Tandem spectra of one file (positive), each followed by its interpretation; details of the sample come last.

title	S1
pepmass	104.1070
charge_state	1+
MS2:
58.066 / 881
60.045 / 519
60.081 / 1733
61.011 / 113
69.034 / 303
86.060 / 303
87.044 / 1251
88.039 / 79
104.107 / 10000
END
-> Best structure, with high confidence: Choline, C[N+](C)(C)CCO (C5H14NO, [M]+). RT = 0.3 min.
Annotated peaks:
104.107 = C5H14NO+ (precursor)
60.081 = C3H10N+ protonated trimethylamine
60.045 = C2H6NO+ (loss of C3H8)
58.066 = C3H8N+ dimethyliminium
Possible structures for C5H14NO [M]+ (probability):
94% Choline, C[N+](C)(C)CCO
6% something else

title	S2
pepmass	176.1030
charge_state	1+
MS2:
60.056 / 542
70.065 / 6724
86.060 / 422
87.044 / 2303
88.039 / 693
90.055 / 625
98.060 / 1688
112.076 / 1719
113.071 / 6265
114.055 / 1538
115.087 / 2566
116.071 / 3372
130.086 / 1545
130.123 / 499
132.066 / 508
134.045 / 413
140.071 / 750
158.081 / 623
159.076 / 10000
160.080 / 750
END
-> C6H13N3O3, [M+H]+: Citrulline or an isomer (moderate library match). NC(=O)NCCCC(N)C(=O)O. Belongs to Organic acids and derivatives > Carboxylic acids and derivatives. RT = 0.3 min.
Annotated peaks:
159.076 = C6H11N2O3+ (loss of NH3)
116.071 = C5H10NO2+ (loss of CH4N2O)
115.087 = C5H11N2O+ (loss of CH3NO2)
114.055 = C5H8NO2+ (loss of CH6N2O)
113.071 = C5H9N2O+ (loss of CH5NO2)
86.060 = C4H8NO+ (loss of C2H6N2O2)
70.065 = C4H8N+

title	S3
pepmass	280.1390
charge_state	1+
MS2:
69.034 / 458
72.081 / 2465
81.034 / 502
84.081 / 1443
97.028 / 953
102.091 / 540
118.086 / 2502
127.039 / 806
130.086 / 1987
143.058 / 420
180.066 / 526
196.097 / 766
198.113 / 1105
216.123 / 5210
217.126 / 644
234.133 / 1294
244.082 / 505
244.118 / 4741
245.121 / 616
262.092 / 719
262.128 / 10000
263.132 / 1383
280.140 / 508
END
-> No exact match. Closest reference: a known compound, CC(C)(C)C(N)C(=O)OCC(=O)C(O)C(O)C(O)CO ([M+H]+ 294.1547), shifted by -14.0157 (-CH2). 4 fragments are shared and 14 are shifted. So [M+H]+ of C11H21NO7. The scaffold is a hypothesis. RT = 0.3 min.
Annotated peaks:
280.140 = C11H22NO7+ (precursor)
262.128 = C11H20NO6+ (loss of H2O)
244.118 = C11H18NO5+ (loss of 2 H2O)
234.133 = C10H20NO5+ (loss of CH2O2)
216.123 = C10H18NO4+ (loss of CH2O2 + H2O)
198.113 = C10H16NO3+ (loss of CH6O4)
196.097 = C10H14NO3+ (loss of CH8O4)
130.086 = C6H12NO2+
118.086 = C5H12NO2+
102.091 = C5H12NO+
97.028 = C5H5O2+
84.081 = C5H10N+
72.081 = C4H10N+

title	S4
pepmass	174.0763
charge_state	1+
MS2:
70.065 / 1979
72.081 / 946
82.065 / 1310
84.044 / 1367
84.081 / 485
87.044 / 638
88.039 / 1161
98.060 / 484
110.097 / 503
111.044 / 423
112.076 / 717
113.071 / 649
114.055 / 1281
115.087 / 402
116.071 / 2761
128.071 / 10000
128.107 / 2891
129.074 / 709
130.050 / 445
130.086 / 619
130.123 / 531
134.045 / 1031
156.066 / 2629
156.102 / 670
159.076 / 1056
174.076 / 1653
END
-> Composition C7H12NO4+; not identified further. Likely class: Carboxylic acids and derivatives. RT = 0.3 min.
Annotated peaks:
174.076 = C7H12NO4+ (precursor)
156.066 = C7H10NO3+ (loss of H2O)
134.045 = C4H8NO4+ (loss of C3H4)
130.086 = C6H12NO2+ (loss of CO2)
130.050 = C5H8NO3+ (loss of C2H4O)
128.071 = C6H10NO2+ (loss of CH2O2)
116.071 = C5H10NO2+ (loss of C2H2O2)
114.055 = C5H8NO2+ (loss of C2H4O2)
112.076 = C6H10NO+ (loss of CH2O3)
111.044 = C6H7O2+ (loss of CH5NO2)
98.060 = C5H8NO+ (loss of C2H4O3)
88.039 = C3H6NO2+ (loss of C4H6O2)
87.044 = C4H7O2+ (loss of C3H5NO2)
84.081 = C5H10N+ (loss of C2H2O4)
84.044 = C4H6NO+ (loss of C3H6O3)
82.065 = C5H8N+ (loss of C2H4O4)
72.081 = C4H10N+
70.065 = C4H8N+

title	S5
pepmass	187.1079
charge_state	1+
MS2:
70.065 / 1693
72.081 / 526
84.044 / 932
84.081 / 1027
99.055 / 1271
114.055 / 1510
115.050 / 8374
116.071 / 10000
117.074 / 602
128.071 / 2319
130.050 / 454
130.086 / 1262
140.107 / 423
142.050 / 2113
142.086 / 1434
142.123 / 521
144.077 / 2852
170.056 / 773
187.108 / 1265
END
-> C8H15N2O3+; most likely C8H14N2O3 as [M+H]+. No structure assigned. Likely class: Carboxylic acids and derivatives. RT = 0.3 min.
Annotated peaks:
187.108 = C8H15N2O3+ (precursor)
142.086 = C7H12NO2+ (loss of CH3NO)
142.050 = C6H8NO3+ (loss of C2H7N)
130.086 = C6H12NO2+ (loss of C2H3NO)
130.050 = C5H8NO3+ (loss of C3H7N)
128.071 = C6H10NO2+ (loss of C2H5NO)
116.071 = C5H10NO2+ (loss of C3H5NO)
115.050 = C4H7N2O2+ (loss of C4H8O)
114.055 = C5H8NO2+ (loss of C3H7NO)
99.055 = C4H7N2O+ (loss of C4H8O2)
84.081 = C5H10N+
84.044 = C4H6NO+
72.081 = C4H10N+
70.065 = C4H8N+
Possible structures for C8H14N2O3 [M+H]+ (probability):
47% Alanyl-proline, CC(N)C(=O)N1CCCC1C(=O)O
4% 1-[2-(methylamino)acetyl]pyrrolidine-2-carboxylic acid, CNCC(=O)N1CCCC1C(=O)O
49% something else

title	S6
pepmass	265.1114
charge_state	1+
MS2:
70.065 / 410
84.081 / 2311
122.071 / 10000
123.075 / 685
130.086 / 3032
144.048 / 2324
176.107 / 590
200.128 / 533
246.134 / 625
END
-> Composition C12H17N4OS+; not identified further. Likely class: Diazines. RT = 0.3 min.
Annotated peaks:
176.107 = C11H14NO+ (loss of CH3N3S)
144.048 = C6H10NOS+
122.071 = C6H8N3+
84.081 = C5H10N+
70.065 = C4H8N+

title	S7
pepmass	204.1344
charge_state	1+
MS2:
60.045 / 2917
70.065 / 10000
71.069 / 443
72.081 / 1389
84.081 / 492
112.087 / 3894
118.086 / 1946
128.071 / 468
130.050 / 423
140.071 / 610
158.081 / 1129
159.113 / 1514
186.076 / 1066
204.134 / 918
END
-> Composition C8H18N3O3+; not identified further. Likely class: Carboxylic acids and derivatives. RT = 0.3 min.
Annotated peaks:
204.134 = C8H18N3O3+ (precursor)
159.113 = C7H15N2O2+ (loss of CH3NO)
158.081 = C7H12NO3+ (loss of CH6N2)
140.071 = C7H10NO2+ (loss of CH8N2O)
130.050 = C5H8NO3+ (loss of C3H10N2)
128.071 = C6H10NO2+ (loss of C2H8N2O)
118.086 = C5H12NO2+ (loss of C3H6N2O)
112.087 = C5H10N3+ (loss of C3H8O3)
84.081 = C5H10N+
72.081 = C4H10N+
70.065 = C4H8N+
60.045 = C2H6NO+

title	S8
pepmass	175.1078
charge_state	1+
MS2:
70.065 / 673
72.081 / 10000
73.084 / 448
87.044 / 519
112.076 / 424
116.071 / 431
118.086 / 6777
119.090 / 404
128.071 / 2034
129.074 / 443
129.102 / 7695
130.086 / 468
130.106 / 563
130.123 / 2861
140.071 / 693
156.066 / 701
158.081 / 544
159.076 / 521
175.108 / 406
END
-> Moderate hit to Gly-Val, CC(C)C(NC(=O)CN)C(=O)O; C7H14N2O3 as [M+H]+. The formula is firmer than the structure. RT = 0.4 min.
Annotated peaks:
175.108 = C7H15N2O3+ (precursor)
159.076 = C6H11N2O3+ (loss of CH4)
130.086 = C6H12NO2+ (loss of CH3NO)
129.102 = C6H13N2O+ (loss of CH2O2)
128.071 = C6H10NO2+ (loss of CH5NO)
118.086 = C5H12NO2+ (loss of C2H3NO)
116.071 = C5H10NO2+ (loss of C2H5NO)
87.044 = C4H7O2+ (loss of C3H8N2O)
72.081 = C4H10N+
70.065 = C4H8N+

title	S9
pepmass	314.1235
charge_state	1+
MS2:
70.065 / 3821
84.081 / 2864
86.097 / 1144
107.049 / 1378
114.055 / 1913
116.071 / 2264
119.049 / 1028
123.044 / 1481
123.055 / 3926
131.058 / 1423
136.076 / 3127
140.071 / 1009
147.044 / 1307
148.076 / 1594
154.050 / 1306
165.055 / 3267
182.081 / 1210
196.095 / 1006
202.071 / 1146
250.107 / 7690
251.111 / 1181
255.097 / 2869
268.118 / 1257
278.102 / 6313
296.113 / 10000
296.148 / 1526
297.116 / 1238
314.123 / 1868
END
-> C14H20NO7+; most likely C14H19NO7 as [M+H]+. No structure assigned. Likely class: Carboxylic acids and derivatives. RT = 0.4 min.
Annotated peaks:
314.123 = C14H20NO7+ (precursor)
296.113 = C14H18NO6+ (loss of H2O)
278.102 = C14H16NO5+ (loss of 2 H2O)
268.118 = C13H18NO5+ (loss of CH2O2)
250.107 = C13H16NO4+ (loss of CH2O2 + H2O)
202.071 = C8H12NO5+
182.081 = C9H12NO3+
165.055 = C9H9O3+
154.050 = C7H8NO3+
148.076 = C9H10NO+
147.044 = C9H7O2+
140.071 = C7H10NO2+
136.076 = C8H10NO+
123.044 = C7H7O2+
119.049 = C8H7O+
116.071 = C5H10NO2+
114.055 = C5H8NO2+
107.049 = C7H7O+
86.097 = C5H12N+
84.081 = C5H10N+
70.065 = C4H8N+
Possible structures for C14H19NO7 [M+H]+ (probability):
13% O=C(O)C(Cc1ccc(O)cc1)NCC1(O)OCC(O)C1O (in silico)
6% O=C(O)C(Cc1ccc(O)cc1)NCC(=O)C(O)C(O)CO (in silico)
81% something else

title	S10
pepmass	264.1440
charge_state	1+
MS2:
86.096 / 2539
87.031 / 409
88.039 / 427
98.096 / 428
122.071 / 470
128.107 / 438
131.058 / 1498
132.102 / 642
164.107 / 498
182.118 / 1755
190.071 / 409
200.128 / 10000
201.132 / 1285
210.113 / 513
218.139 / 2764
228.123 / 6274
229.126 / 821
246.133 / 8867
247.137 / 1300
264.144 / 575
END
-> Level 3: related to the [M+H]+ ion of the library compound, CC(C)CC(NC(C=O)C(O)C(O)C(O)CO)C(=O)O, with -CH2O (-30.0106 Da). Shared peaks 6, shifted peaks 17. Ion C11H22NO6+, neutral C11H21NO6. The link is tentative. RT = 0.4 min.
Annotated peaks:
264.144 = C11H22NO6+ (precursor)
246.133 = C11H20NO5+ (loss of H2O)
228.123 = C11H18NO4+ (loss of 2 H2O)
218.139 = C10H20NO4+ (loss of CH2O2)
210.113 = C11H16NO3+ (loss of 3 H2O)
200.128 = C10H18NO3+ (loss of CH2O2 + H2O)
190.071 = C7H12NO5+ (loss of C4H10O)
182.118 = C10H16NO2+ (loss of CH6O4)
164.107 = C10H14NO+
132.102 = C6H14NO2+
128.107 = C7H14NO+
98.096 = C6H12N+
88.039 = C3H6NO2+
86.096 = C5H12N+

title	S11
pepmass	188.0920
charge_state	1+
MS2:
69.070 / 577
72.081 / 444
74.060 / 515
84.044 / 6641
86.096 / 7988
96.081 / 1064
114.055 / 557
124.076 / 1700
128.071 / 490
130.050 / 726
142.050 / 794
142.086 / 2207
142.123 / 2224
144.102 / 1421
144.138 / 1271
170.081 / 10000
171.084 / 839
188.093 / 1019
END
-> Composition C8H14NO4+; not identified further. Likely class: Carboxylic acids and derivatives. RT = 0.4 min.
Annotated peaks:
188.093 = C8H14NO4+ (precursor)
170.081 = C8H12NO3+ (loss of H2O)
144.102 = C7H14NO2+ (loss of CO2)
142.086 = C7H12NO2+ (loss of CH2O2)
142.050 = C6H8NO3+ (loss of C2H6O)
130.050 = C5H8NO3+ (loss of C3H6O)
128.071 = C6H10NO2+ (loss of C2H4O2)
124.076 = C7H10NO+ (loss of CH2O2 + H2O)
114.055 = C5H8NO2+ (loss of C3H6O2)
96.081 = C6H10N+ (loss of C2H4O4)
86.096 = C5H12N+
84.044 = C4H6NO+
74.060 = C3H8NO+
72.081 = C4H10N+
69.070 = C5H9+

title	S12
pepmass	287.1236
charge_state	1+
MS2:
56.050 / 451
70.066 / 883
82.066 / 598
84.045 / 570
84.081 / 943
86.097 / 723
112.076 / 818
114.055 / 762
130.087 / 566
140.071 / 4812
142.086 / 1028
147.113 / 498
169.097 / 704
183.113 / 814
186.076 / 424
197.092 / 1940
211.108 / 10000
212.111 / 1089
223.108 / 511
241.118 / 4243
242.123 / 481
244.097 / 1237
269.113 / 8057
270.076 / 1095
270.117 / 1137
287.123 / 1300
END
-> C12H19N2O6+; most likely C12H18N2O6 as [M+H]+. No structure assigned. RT = 0.4 min.
Annotated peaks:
287.123 = C12H19N2O6+ (precursor)
269.113 = C12H17N2O5+ (loss of H2O)
241.118 = C11H17N2O4+ (loss of CH2O2)
223.108 = C11H15N2O3+ (loss of CH2O2 + H2O)
211.108 = C10H15N2O3+ (loss of C2H4O3)
197.092 = C9H13N2O3+ (loss of C3H6O3)
186.076 = C8H12NO4+
183.113 = C9H15N2O2+
169.097 = C8H13N2O2+
147.113 = C6H15N2O2+
142.086 = C7H12NO2+
140.071 = C7H10NO2+
130.087 = C6H12NO2+
114.055 = C5H8NO2+
112.076 = C6H10NO+
86.097 = C5H12N+
84.081 = C5H10N+
84.045 = C4H6NO+
82.066 = C5H8N+
70.066 = C4H8N+
56.050 = C3H6N+

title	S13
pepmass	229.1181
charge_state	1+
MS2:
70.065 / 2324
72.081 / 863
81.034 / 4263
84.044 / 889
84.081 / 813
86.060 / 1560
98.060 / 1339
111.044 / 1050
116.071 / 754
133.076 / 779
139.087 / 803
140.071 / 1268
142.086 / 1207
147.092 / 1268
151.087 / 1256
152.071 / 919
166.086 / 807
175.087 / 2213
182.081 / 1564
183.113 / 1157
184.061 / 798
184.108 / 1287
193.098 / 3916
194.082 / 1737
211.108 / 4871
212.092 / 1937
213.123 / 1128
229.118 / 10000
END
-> Composition C10H17N2O4+; not identified further. RT = 0.4 min.
Annotated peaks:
229.118 = C10H17N2O4+ (precursor)
212.092 = C10H14NO4+ (loss of NH3)
211.108 = C10H15N2O3+ (loss of H2O)
194.082 = C10H12NO3+ (loss of H2O + NH3)
193.098 = C10H13N2O2+ (loss of 2 H2O)
184.061 = C8H10NO4+ (loss of C2H7N)
183.113 = C9H15N2O2+ (loss of CH2O2)
182.081 = C9H12NO3+ (loss of CH5NO)
175.087 = C10H11N2O+ (loss of 3 H2O)
166.086 = C9H12NO2+ (loss of CH5NO2)
152.071 = C8H10NO2+ (loss of C2H7NO2)
151.087 = C8H11N2O+ (loss of C2H6O3)
147.092 = C9H11N2+ (loss of CH6O4)
142.086 = C7H12NO2+ (loss of C3H5NO2)
140.071 = C7H10NO2+ (loss of C3H7NO2)
139.087 = C7H11N2O+ (loss of C3H6O3)
133.076 = C8H9N2+ (loss of C2H8O4)
116.071 = C5H10NO2+
111.044 = C6H7O2+
98.060 = C5H8NO+
86.060 = C4H8NO+
84.081 = C5H10N+
84.044 = C4H6NO+
81.034 = C5H5O+
72.081 = C4H10N+
70.065 = C4H8N+

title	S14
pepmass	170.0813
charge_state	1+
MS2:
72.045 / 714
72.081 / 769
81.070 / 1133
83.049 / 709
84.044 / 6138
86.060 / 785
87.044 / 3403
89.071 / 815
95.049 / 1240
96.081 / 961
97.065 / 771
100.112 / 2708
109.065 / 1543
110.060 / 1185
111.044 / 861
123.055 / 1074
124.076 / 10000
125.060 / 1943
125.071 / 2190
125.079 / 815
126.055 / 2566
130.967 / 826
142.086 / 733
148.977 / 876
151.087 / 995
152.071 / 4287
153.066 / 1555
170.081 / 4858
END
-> Composition C8H12NO3+; not identified further. RT = 0.4 min.
Annotated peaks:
170.081 = C8H12NO3+ (precursor)
152.071 = C8H10NO2+ (loss of H2O)
142.086 = C7H12NO2+ (loss of CO)
126.055 = C6H8NO2+ (loss of C2H4O)
125.060 = C7H9O2+ (loss of CH3NO)
124.076 = C7H10NO+ (loss of CH2O2)
111.044 = C6H7O2+ (loss of C2H5NO)
110.060 = C6H8NO+ (loss of C2H4O2)
109.065 = C7H9O+ (loss of CH3NO2)
97.065 = C6H9O+ (loss of C2H3NO2)
96.081 = C6H10N+ (loss of C2H2O3)
95.049 = C6H7O+ (loss of C2H5NO2)
87.044 = C4H7O2+ (loss of C4H5NO)
86.060 = C4H8NO+ (loss of C4H4O2)
84.044 = C4H6NO+ (loss of C4H6O2)
83.049 = C5H7O+ (loss of C3H5NO2)
81.070 = C6H9+ (loss of C2H3NO3)
72.081 = C4H10N+ (loss of C4H2O3)
72.045 = C3H6NO+ (loss of C5H6O2)

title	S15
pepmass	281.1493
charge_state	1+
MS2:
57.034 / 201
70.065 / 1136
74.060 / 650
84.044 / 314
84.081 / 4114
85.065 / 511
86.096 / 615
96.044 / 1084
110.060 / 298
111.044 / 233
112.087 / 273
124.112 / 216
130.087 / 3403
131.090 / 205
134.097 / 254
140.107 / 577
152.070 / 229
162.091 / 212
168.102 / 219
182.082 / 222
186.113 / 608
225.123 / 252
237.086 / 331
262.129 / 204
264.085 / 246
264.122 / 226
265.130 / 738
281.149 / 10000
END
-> Ion formula probably C14H21N2O4+. RT = 0.4 min.
Annotated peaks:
281.149 = C14H21N2O4+ (precursor)
264.122 = C14H18NO4+ (loss of NH3)
237.086 = C11H13N2O4+ (loss of C3H8)
225.123 = C11H17N2O3+ (loss of C3H4O)
186.113 = C9H16NO3+ (loss of C5H5NO)
182.082 = C9H12NO3+ (loss of C5H9NO)
168.102 = C9H14NO2+
162.091 = C10H12NO+
152.070 = C8H10NO2+
140.107 = C8H14NO+
134.097 = C9H12N+
130.087 = C6H12NO2+
124.112 = C8H14N+
111.044 = C6H7O2+
110.060 = C6H8NO+
96.044 = C5H6NO+
86.096 = C5H12N+
85.065 = C5H9O+
84.081 = C5H10N+
84.044 = C4H6NO+
74.060 = C3H8NO+
70.065 = C4H8N+
57.034 = C3H5O+

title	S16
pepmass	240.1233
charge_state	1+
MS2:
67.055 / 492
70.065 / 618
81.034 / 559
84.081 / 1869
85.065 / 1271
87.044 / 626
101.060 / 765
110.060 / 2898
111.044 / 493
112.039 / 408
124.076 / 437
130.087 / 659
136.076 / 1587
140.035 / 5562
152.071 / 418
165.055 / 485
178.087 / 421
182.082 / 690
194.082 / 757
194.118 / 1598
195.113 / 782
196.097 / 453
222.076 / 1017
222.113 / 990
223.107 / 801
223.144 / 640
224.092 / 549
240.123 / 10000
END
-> C12H18NO4+; most likely C12H17NO4 as [M+H]+. No structure assigned. RT = 0.4 min.
Annotated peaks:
240.123 = C12H18NO4+ (precursor)
224.092 = C11H14NO4+ (loss of CH4)
222.113 = C12H16NO3+ (loss of H2O)
196.097 = C10H14NO3+ (loss of C2H4O)
194.118 = C11H16NO2+ (loss of CH2O2)
194.082 = C10H12NO3+ (loss of C2H6O)
182.082 = C9H12NO3+ (loss of C3H6O)
178.087 = C10H12NO2+ (loss of C2H6O2)
165.055 = C9H9O3+ (loss of C3H9NO)
152.071 = C8H10NO2+ (loss of C4H8O2)
140.035 = C6H6NO3+
136.076 = C8H10NO+
130.087 = C6H12NO2+
124.076 = C7H10NO+
112.039 = C5H6NO2+
111.044 = C6H7O2+
110.060 = C6H8NO+
101.060 = C5H9O2+
87.044 = C4H7O2+
85.065 = C5H9O+
84.081 = C5H10N+
81.034 = C5H5O+
70.065 = C4H8N+
67.055 = C5H7+
Possible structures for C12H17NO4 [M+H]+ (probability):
20% CC(CO)NC(Cc1ccc(O)cc1)C(=O)O
80% something else

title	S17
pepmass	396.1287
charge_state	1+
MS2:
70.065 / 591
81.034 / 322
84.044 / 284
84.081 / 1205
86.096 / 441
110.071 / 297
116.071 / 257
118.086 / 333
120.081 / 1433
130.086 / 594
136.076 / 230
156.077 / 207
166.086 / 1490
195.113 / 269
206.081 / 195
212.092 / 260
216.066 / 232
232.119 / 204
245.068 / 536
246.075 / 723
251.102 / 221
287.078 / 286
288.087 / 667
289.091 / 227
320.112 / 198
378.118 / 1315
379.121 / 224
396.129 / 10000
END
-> Ion formula probably C18H22NO9+. RT = 0.5 min.
Annotated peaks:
396.129 = C18H22NO9+ (precursor)
378.118 = C18H20NO8+ (loss of H2O)
320.112 = C16H18NO6+ (loss of C2H4O3)
288.087 = C15H14NO5+
287.078 = C15H13NO5+•
246.075 = C13H12NO4+
245.068 = C13H11NO4+•
232.119 = C10H18NO5+
216.066 = C12H10NO3+
212.092 = C10H14NO4+
206.081 = C11H12NO3+
166.086 = C9H12NO2+
136.076 = C8H10NO+
130.086 = C6H12NO2+
120.081 = C8H10N+
118.086 = C5H12NO2+
116.071 = C5H10NO2+
86.096 = C5H12N+
84.081 = C5H10N+
84.044 = C4H6NO+
81.034 = C5H5O+
70.065 = C4H8N+

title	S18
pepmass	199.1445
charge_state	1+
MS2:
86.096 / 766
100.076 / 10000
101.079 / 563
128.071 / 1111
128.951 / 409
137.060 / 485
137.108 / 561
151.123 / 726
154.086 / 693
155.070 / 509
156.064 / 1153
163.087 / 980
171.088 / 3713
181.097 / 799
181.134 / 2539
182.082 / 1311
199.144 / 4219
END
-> Composition C10H19N2O2+; not identified further. RT = 0.5 min.
Annotated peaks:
199.144 = C10H19N2O2+ (precursor)
181.134 = C10H17N2O+ (loss of H2O)
154.086 = C8H12NO2+ (loss of C2H7N)
151.123 = C9H15N2+ (loss of CH4O2)
137.108 = C8H13N2+ (loss of C2H6O2)
128.071 = C6H10NO2+ (loss of C4H9N)
100.076 = C5H10NO+ (loss of C5H9NO)
86.096 = C5H12N+

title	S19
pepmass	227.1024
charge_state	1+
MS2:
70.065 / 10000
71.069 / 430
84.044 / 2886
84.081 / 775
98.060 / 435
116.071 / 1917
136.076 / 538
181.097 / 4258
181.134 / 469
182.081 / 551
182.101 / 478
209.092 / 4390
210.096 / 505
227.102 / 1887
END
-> Composition C10H15N2O4+; not identified further. Likely class: Carboxylic acids and derivatives. RT = 0.5 min.
Annotated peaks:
227.102 = C10H15N2O4+ (precursor)
209.092 = C10H13N2O3+ (loss of H2O)
182.081 = C9H12NO3+ (loss of CH3NO)
181.097 = C9H13N2O2+ (loss of CH2O2)
136.076 = C8H10NO+ (loss of C2H5NO3)
116.071 = C5H10NO2+
98.060 = C5H8NO+
84.081 = C5H10N+
84.044 = C4H6NO+
70.065 = C4H8N+

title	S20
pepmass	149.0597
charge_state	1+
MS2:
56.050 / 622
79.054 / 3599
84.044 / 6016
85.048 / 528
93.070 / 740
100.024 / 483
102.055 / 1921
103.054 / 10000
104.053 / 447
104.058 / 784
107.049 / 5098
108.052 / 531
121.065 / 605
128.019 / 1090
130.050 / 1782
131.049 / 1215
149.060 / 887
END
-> C9H9O2+; most likely C9H8O2 as [M+H]+. No structure assigned. RT = 0.5 min.
Annotated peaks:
149.060 = C9H9O2+ (precursor)
131.049 = C9H7O+ (loss of H2O)
121.065 = C8H9O+ (loss of CO)
107.049 = C7H7O+ (loss of C2H2O)
103.054 = C8H7+ (loss of CH2O2)
93.070 = C7H9+ (loss of C2O2)
79.054 = C6H7+ (loss of C3H2O2)

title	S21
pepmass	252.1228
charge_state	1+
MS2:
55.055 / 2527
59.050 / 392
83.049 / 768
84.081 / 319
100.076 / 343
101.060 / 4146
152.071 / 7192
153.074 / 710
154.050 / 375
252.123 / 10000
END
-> Composition C13H18NO4+; not identified further. RT = 0.5 min.
Annotated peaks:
252.123 = C13H18NO4+ (precursor)
154.050 = C7H8NO3+ (loss of C6H10O)
152.071 = C8H10NO2+
101.060 = C5H9O2+
100.076 = C5H10NO+
84.081 = C5H10N+
83.049 = C5H7O+
59.050 = C3H7O+
55.055 = C4H7+

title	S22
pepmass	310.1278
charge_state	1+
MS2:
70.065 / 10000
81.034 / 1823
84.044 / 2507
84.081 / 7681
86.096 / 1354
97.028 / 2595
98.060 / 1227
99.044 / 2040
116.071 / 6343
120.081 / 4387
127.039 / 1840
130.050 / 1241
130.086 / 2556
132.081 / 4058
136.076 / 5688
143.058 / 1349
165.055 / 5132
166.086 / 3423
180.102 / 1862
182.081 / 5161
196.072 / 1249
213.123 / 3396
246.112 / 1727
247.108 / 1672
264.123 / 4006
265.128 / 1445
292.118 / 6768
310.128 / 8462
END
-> Ion formula probably C15H20NO6+. RT = 0.6 min.
Annotated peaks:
310.128 = C15H20NO6+ (precursor)
292.118 = C15H18NO5+ (loss of H2O)
264.123 = C14H18NO4+ (loss of CH2O2)
246.112 = C14H16NO3+ (loss of CH2O2 + H2O)
182.081 = C9H12NO3+
180.102 = C10H14NO2+
166.086 = C9H12NO2+
165.055 = C9H9O3+
136.076 = C8H10NO+
132.081 = C9H10N+
130.086 = C6H12NO2+
130.050 = C5H8NO3+
127.039 = C6H7O3+
120.081 = C8H10N+
116.071 = C5H10NO2+
99.044 = C5H7O2+
98.060 = C5H8NO+
97.028 = C5H5O2+
86.096 = C5H12N+
84.081 = C5H10N+
84.044 = C4H6NO+
81.034 = C5H5O+
70.065 = C4H8N+

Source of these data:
Sample origin: Homo sapiens
Instrument: Q Exactive
Preparation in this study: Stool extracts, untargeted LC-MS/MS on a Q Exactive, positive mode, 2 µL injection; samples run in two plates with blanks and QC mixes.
Method: positive mode, Q Exactive
Clinical group: schizophrenia
Material: stool
Title: Schizophrenia and aging study
Keywords: Metabolomics, Stool, LC/MS
